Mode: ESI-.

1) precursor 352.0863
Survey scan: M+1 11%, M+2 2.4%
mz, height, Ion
59.013, 2, 
79.956, 2, 
135.044, 3, 
145.029, 2, 
146.037, 5, 
159.045, 16, C10H7O2-
161.060, 2, 
187.040, 3, 
230.119, 2, 
272.130, 88, C16H18NO3-
300.343, 3, 
352.087, 100, precursor
-> Ion C16H18NO6S-, likely [M-H]- of C16H19NO6S; structure open. Estimated probability 0.93. tR 3.0 min.

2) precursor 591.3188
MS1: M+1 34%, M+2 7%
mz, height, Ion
94.065, 2, 
95.037, 5, 
96.081, 2, 
109.052, 3, C4H5N4-
120.081, 23, 
122.060, 2, 
124.076, 20, C5H8N4-•
134.097, 5, 
164.071, 5, C9H10NO2-
166.087, 2, C9H12NO2-
243.151, 3, C15H19N2O-
245.166, 4, C15H21N2O-
253.171, 6, C17H21N2-
255.150, 2, C16H19N2O-
255.187, 2, C17H23N2-
257.166, 48, C16H21N2O-
289.157, 26, C16H21N2O3-
297.162, 4, C18H21N2O2-
378.255, 6, C24H32N3O-
422.246, 12, C25H32N3O3-
466.236, 8, C26H32N3O5-
591.320, 100, precursor
-> Ion C33H43N4O6-, likely [M-H]- of C33H44N4O6; structure open. Likely class: Tetrapyrroles and derivatives. Estimated probability 0.98. tR 3.4 min.
Ranked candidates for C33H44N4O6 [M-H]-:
  Urobilinogen, CCC1=C(C)C(Cc2[nH]c(Cc3[nH]c(CC4NC(=O)C(C)=C4CC)c(C)c3CCC(=O)O)c(CCC(=O)O)c2C)NC1=O: 43%
  CCC1=C(C)C(Cc2[nH]c(Cc3[nH]c(CC4NC(=O)C(CC)=C4C)c(C)c3CCC(=O)O)c(CCC(=O)O)c2C)NC1=O: 6%
  other: 51%

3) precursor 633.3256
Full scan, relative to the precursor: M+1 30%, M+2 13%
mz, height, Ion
74.024, 4, 
82.029, 3, 
82.065, 2, 
114.055, 2, 
127.051, 4, 
127.087, 4, 
128.035, 2, 
163.087, 1, 
171.077, 3, 
179.046, 4, 
181.098, 3, C9H13N2O2-
207.077, 3, C10H11N2O3-
209.130, 13, C11H17N2O2-
268.131, 12, C12H18N3O4-
276.171, 2, 
320.162, 5, C16H22N3O4-
337.189, 2, 
381.218, 1, 
478.267, 2, C23H36N5O6-
545.311, 4, C27H41N6O6-
589.301, 43, C28H41N6O8-
633.327, 100, precursor
-> Ion C30H45N6O9-, likely [M-H]- of C30H46N6O9; structure open. Likely class: Polypeptides. Estimated probability 0.97. tR 3.6 min.
Ranked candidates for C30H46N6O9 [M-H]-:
  CC(C)CC(NC(=O)C1CCCN1C(=O)C1CCC(=O)N1)C(=O)N1CCCC1C(=O)N1CCCC1C(=O)NC(C(=O)O)C(C)O (in silico): 15%
  CCC(C)C(NC(=O)C1CCCN1C(=O)C1CCC(=O)N1)C(=O)N1CCCC1C(=O)N1CCCC1C(=O)NC(C(=O)O)C(C)O (in silico): 7%
  other: 78%

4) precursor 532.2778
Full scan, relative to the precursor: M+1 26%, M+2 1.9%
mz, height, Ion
58.029, 2, 
66.034, 2, 
70.029, 2, 
82.029, 3, 
82.065, 2, 
110.060, 2, 
112.040, 2, 
114.055, 9, 
127.050, 4, 
128.034, 2, 
163.087, 5, C7H9N5-•
179.046, 4, C8H7N2O3-
179.082, 2, 
181.098, 7, C9H13N2O2-
207.078, 4, C10H11N2O3-
209.130, 15, C11H17N2O2-
211.109, 29, C10H15N2O3-
276.171, 3, C15H22N3O2-
320.162, 6, C16H22N3O4-
377.258, 2, C20H33N4O3-
488.290, 7, C25H38N5O5-
532.279, 100, precursor
-> Composition C26H38N5O7-; not identified further. Likely class: Polypeptides. Estimated probability 0.99. tR 3.7 min.

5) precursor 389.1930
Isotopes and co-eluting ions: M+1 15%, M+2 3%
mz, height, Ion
101.024, 4, C4H5O3-
114.055, 25, 
184.098, 9, C9H14NO3-
212.129, 3, 
227.140, 100, C11H19N2O3-
299.162, 31, C14H23N2O5-
389.194, 87, precursor
-> Ion C17H29N2O8-, likely [M-H]- of C17H30N2O8; structure open. Likely class: Carboxylic acids and derivatives. Estimated probability 0.99. tR 3.9 min.
Ranked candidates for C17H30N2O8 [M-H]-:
  CC(C)CC(NCC(=O)C(O)C(O)C(O)CO)C(=O)N1CCCC1C(=O)O (in silico): 14%
  other: 86%

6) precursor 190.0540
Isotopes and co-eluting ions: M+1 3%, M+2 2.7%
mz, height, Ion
83.969, 2, 
84.044, 13, 
98.060, 15, 
110.032, 13, 
112.039, 9, 
142.050, 78, 
146.062, 2, 
148.043, 100, C5H10NO2S-
190.054, 78, precursor
-> Putatively N-acetyl-dl-methionine (C7H13NO3S, [M-H]-): CSCCC(NC(C)=O)C(=O)O. Belongs to Organic acids and derivatives / Carboxylic acids and derivatives. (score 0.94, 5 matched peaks). tR 4.1 min.

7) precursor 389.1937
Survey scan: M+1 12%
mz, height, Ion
82.065, 3, 
101.023, 4, 
114.055, 28, 
184.098, 8, C9H14NO3-
227.140, 100, C11H19N2O3-
299.162, 25, C14H23N2O5-
300.323, 2, 
389.194, 89, precursor
-> Ion C17H29N2O8-, likely [M-H]- of C17H30N2O8; structure open. Likely class: Carboxylic acids and derivatives. Estimated probability 0.99. tR 4.3 min.
Ranked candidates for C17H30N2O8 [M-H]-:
  CC(C)CC(NCC(=O)C(O)C(O)C(O)CO)C(=O)N1CCCC1C(=O)O (in silico): 14%
  other: 86%

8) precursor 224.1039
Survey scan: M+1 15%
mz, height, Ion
58.029, 4, 
73.034, 1, 
80.037, 1, 
81.045, 2, 
84.008, 1, 
86.060, 1, 
87.044, 2, 
97.040, 1, 
106.055, 1, 
107.874, 1, 
108.045, 2, 
110.072, 17, 
125.035, 11, 
153.066, 43, C7H9N2O2-
154.062, 17, C6H8N3O2-
162.103, 2, 
165.066, 48, C8H9N2O2-
180.067, 7, C9H10NO3-
180.114, 5, C9H14N3O-
181.098, 5, C9H13N2O2-
188.035, 1, 
224.104, 100, precursor
-> Ion C10H14N3O3-, likely [M-H]- of C10H15N3O3; structure open. Likely class: Carboxylic acids and derivatives. Estimated probability 0.93. tR 5.2 min.
Ranked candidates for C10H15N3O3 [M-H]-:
  NC(=O)CCC1NC(=O)C2CCCN2C1=O (in silico): 17%
  other: 83%

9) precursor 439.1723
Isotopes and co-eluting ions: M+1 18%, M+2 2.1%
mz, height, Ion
101.023, 5, 
107.049, 7, 
114.055, 31, 
119.049, 2, 
171.077, 3, 
234.077, 9, C12H12NO4-
259.110, 3, 
262.108, 4, C14H16NO4-
277.120, 100, C14H17N2O4-
349.141, 14, C17H21N2O6-
439.173, 84, precursor
-> Ion C20H27N2O9-, likely [M-H]- of C20H28N2O9; structure open. Likely class: Carboxylic acids and derivatives. Estimated probability 0.98. tR 6.6 min.
Ranked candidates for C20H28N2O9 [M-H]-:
  NC(Cc1ccc(O)cc1)C(=O)N1CCCC1C(=O)OCC1OC(O)C(O)C(O)C1O: 12%
  O=C(CNC(Cc1ccc(O)cc1)C(=O)N1CCCC1C(=O)O)C(O)C(O)C(O)CO (in silico): 8%
  O=C(O)C1CCCN1C(=O)C(Cc1ccc(O)cc1)NCC1(O)OC(CO)C(O)C1O (in silico): 5%
  other: 75%

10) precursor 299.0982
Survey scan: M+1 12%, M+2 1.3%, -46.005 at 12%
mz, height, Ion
59.013, 6, 
131.035, 3, 
149.045, 100, C5H9O5-
299.101, 3, precursor
-> Composition C10H19O10-; not identified further. Another ion of the same compound would help confirm this. Estimated probability 0.94. tR 9.2 min.

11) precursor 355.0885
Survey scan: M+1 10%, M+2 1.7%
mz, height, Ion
72.992, 15, 
85.029, 15, 
87.007, 4, 
97.028, 4, 
129.018, 10, 
147.029, 7, C5H7O5-
159.029, 28, C6H7O5-
177.040, 100, C6H9O6-
-> Composition C12H19O12-; not identified further. Estimated probability 1.00. tR 9.6 min.

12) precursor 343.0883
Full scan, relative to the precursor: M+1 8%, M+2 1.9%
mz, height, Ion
59.013, 3, 
72.992, 4, 
75.008, 12, 
85.028, 3, 
129.018, 2, 
147.029, 3, 
159.029, 4, 
165.040, 100, C5H9O6-
177.040, 19, C6H9O6-
-> Ion C11H19O12-, likely [M-H]- of C11H20O12; structure open. Estimated probability 0.91. tR 9.8 min.
Ranked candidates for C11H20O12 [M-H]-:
  O=C(OC(=O)C(O)C(O)C(O)C(O)CO)C(O)C(O)C(O)CO (in silico): 4%
  O=C(OC(C(=O)O)C(O)C(O)CO)C(O)C(O)C(O)C(O)CO (in silico): 4%
  O=C(OC(C(=O)O)C(O)C(O)C(O)CO)C(O)C(O)C(O)CO (in silico): 3%
  other: 89%

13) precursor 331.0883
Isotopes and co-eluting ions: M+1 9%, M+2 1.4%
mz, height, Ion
59.013, 2, 
75.008, 13, 
165.040, 100, C5H9O6-
-> Composition C10H19O12-; not identified further. Likely class: Organooxygen compounds. Another ion of the same compound would help confirm this. Estimated probability 0.98. tR 9.9 min.

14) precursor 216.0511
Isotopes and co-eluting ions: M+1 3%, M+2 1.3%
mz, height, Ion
84.045, 5, 
85.028, 3, 
86.024, 69, 
87.008, 8, 
100.076, 3, 
110.060, 5, 
128.071, 16, 
154.050, 9, C7H8NO3-
172.061, 100, C7H10NO4-
198.040, 8, C8H8NO5-
198.090, 6, 
216.052, 34, precursor
-> Ion C8H10NO6-, likely [M-H]- of C8H11NO6; structure open. Likely class: Carboxylic acids and derivatives. Estimated probability 0.99. tR 10.1 min.
Ranked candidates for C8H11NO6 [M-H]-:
  2-(2-oxopropanoylamino)pentanedioic acid, CC(=O)C(=O)NC(CCC(=O)O)C(=O)O: 34%
  O=C(O)CCCNC(=O)C(=O)CC(=O)O (in silico): 13%
  other: 53%

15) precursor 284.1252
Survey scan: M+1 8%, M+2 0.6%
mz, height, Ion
71.013, 22, 
76.032, 1, 
76.043, 1, 
82.995, 1, 
83.053, 1, 
83.105, 1, 
83.111, 1, 
87.015, 1, 
87.021, 1, 
99.055, 11, 
100.039, 3, 
107.883, 1, 
140.070, 3, 
159.075, 1, 
182.093, 22, C8H12N3O2-
184.109, 1, 
200.104, 3, C8H14N3O3-
212.104, 19, C9H14N3O3-
240.136, 7, C11H18N3O3-
284.126, 100, precursor
-> Ion C12H18N3O5-, likely [M-H]- of C12H19N3O5; structure open. Estimated probability 0.89. tR 10.8 min.

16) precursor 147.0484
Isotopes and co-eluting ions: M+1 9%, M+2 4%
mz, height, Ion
102.055, 28, 
103.058, 100, C5H11S-
129.038, 81, C6H9OS-
147.049, 74, precursor
-> C6H11O2S- fits the precursor and fragments; [M-H]- of C6H12O2S. Structure not assigned. tR 11.6 min.

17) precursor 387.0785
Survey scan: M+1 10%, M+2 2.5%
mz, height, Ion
59.013, 7, 
71.012, 7, 
72.992, 8, 
89.023, 3, 
113.023, 7, 
193.035, 100, C6H9O7-
-> Composition C12H19O14-; not identified further. Estimated probability 0.92. tR 13.3 min.

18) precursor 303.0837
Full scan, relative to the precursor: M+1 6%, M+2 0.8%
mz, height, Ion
58.029, 12, 
96.008, 67, 
102.055, 6, 
128.035, 100, 
146.045, 26, C5H8NO4-
155.045, 13, 
182.046, 23, C8H8NO4-
226.036, 11, C9H8NO6-
241.083, 3, C10H13N2O5-
285.074, 87, C11H13N2O7-
303.083, 9, precursor
-> [M-H]- of spaglumic acid (C11H16N2O8); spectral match. O=C(C)NC(CC(=O)O)C(=O)NC(CCC(=O)O)C(=O)O. Compound class: Carboxylic acids and derivatives. tR 14.0 min.

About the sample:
Sample origin: Homo sapiens
Acquired on: Thermo Q Exactive HF hybrid Orbitrap
Preparation in this study: Stool polar metabolite extraction at 10 mg/mL; HILIC (SeQuant ZIC-pHILIC) LC-MS/MS on Thermo Q Exactive HF with data-dependent acquisition.
Sample metadata: material: feces; time: infancy; clinical group: peanut allergic; chromatography: HILIC; SeQuant ZIC-pHILIC (150 x 2.1 mm,5um); allergic infant: Allergic infant
Project: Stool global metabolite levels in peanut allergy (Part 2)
